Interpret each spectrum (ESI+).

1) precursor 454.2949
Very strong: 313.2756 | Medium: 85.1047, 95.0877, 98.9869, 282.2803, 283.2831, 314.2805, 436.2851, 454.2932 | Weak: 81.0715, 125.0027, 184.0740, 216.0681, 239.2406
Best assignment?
Fragments are those of a lysophosphatidylethanolamine. Mass fits LPE 16:0, C21H44NO7P, as [M+H]+. RT 3.0 min.

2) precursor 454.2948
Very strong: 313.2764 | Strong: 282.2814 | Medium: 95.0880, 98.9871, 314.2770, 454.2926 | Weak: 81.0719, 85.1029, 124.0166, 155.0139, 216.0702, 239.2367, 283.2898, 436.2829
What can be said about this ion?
Fragments are those of a lysophosphatidylethanolamine. Mass fits LPE 16:0, C21H44NO7P, as [M+H]+. RT 3.0 min.

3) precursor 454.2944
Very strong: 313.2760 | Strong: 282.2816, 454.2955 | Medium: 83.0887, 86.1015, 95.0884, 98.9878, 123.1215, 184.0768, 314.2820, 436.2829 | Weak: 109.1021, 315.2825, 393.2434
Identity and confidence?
The ion is C21H45NO7P+. Estimated probability 1.00. RT 3.0 min.

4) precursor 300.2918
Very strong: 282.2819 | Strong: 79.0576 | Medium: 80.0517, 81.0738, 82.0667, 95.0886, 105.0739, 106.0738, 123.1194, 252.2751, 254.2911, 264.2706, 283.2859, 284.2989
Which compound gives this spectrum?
The ion is C18H38NO2+. Estimated probability 0.98. RT 3.1 min.

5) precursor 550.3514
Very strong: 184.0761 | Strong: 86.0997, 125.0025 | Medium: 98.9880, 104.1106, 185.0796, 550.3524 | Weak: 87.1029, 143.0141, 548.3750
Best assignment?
The ion is C27H53NO8P+. Estimated probability 1.00. RT 3.2 min.

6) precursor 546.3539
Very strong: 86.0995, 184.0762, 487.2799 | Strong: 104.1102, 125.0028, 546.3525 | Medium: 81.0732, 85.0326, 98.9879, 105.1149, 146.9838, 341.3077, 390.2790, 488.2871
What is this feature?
The ion is C26H54NNaO7P+. Class: Glycerophospholipids. Estimated probability 1.00. RT 3.3 min.

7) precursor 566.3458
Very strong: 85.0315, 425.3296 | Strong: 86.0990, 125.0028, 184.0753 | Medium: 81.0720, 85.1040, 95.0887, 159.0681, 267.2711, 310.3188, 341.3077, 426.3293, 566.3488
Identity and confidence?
The ion is C27H53NO9P+. Estimated probability 0.95. RT 3.4 min.

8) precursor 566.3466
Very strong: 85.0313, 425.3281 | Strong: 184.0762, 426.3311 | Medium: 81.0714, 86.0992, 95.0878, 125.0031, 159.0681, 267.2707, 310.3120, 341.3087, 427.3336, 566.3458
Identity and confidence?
The ion is C27H53NO9P+. Estimated probability 0.95. RT 3.4 min.

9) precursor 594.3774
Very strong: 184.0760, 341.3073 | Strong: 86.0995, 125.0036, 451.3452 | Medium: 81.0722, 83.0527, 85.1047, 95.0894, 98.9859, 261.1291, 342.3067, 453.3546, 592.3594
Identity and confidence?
The ion is C29H57NO9P+. Estimated probability 0.94. RT 3.5 min.

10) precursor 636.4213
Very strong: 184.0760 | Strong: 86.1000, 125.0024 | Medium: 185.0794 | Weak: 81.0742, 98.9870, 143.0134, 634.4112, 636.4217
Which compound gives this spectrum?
The ion is C32H63NO9P+. Estimated probability 0.99. RT 3.5 min.

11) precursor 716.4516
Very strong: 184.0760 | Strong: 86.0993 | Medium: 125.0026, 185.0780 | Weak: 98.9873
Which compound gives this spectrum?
The ion is C35H68NNaO10P+. This ion alone may not settle the call. Estimated probability 0.96. RT 3.6 min.

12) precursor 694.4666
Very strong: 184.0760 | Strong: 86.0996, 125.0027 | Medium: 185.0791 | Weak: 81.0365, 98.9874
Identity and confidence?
[M]+ of PC 27:1;O2, C35H69NO10P. Estimated probability 0.92. RT 3.6 min.

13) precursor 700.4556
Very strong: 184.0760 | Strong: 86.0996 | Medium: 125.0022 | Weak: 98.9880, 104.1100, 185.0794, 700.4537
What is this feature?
The ion is C35H68NNaO9P+. Class: Glycerophospholipids. This ion alone may not settle the call. Estimated probability 0.93. RT 3.7 min.

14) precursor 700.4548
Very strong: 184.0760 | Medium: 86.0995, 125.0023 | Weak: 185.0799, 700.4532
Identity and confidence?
The ion is C35H68NNaO9P+. Class: Glycerophospholipids. This ion alone may not settle the call. Estimated probability 0.95. RT 3.7 min.

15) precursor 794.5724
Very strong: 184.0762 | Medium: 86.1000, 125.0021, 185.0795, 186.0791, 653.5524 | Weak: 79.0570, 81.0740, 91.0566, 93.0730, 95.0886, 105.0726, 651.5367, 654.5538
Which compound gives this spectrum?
The ion is C45H81NO8P+. Estimated probability 0.99. RT 3.8 min.

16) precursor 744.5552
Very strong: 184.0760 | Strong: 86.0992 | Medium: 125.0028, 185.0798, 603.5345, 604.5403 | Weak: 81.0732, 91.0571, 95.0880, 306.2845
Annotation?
The ion is C41H79NO8P+. Class: Glycerophospholipids. Estimated probability 0.99. RT 3.8 min.

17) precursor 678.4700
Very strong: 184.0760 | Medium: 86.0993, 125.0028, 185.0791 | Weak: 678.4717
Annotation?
The ion is C35H69NO9P+. Estimated probability 0.98. RT 3.8 min.

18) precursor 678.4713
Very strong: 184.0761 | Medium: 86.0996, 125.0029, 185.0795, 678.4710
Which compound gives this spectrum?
The ion is C35H69NO9P+. Class: Glycerophospholipids. Estimated probability 0.98. RT 3.8 min.

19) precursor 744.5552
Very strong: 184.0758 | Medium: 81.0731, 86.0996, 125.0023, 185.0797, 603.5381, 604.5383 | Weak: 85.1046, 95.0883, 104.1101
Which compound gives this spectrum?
The ion is C41H79NO8P+. Class: Glycerophospholipids. Estimated probability 0.99. RT 4.0 min.

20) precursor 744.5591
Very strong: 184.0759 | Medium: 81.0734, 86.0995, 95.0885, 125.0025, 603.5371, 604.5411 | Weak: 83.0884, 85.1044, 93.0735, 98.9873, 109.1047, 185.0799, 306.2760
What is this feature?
The ion is C41H79NO8P+. Estimated probability 0.99. RT 4.1 min.

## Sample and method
Organism or sample type: Mus musculus
MS platform: maXis
Preparation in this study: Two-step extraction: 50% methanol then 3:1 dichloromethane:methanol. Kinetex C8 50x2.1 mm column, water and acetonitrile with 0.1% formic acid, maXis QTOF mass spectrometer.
Health: uninfected control
Material: heart tissue
Project: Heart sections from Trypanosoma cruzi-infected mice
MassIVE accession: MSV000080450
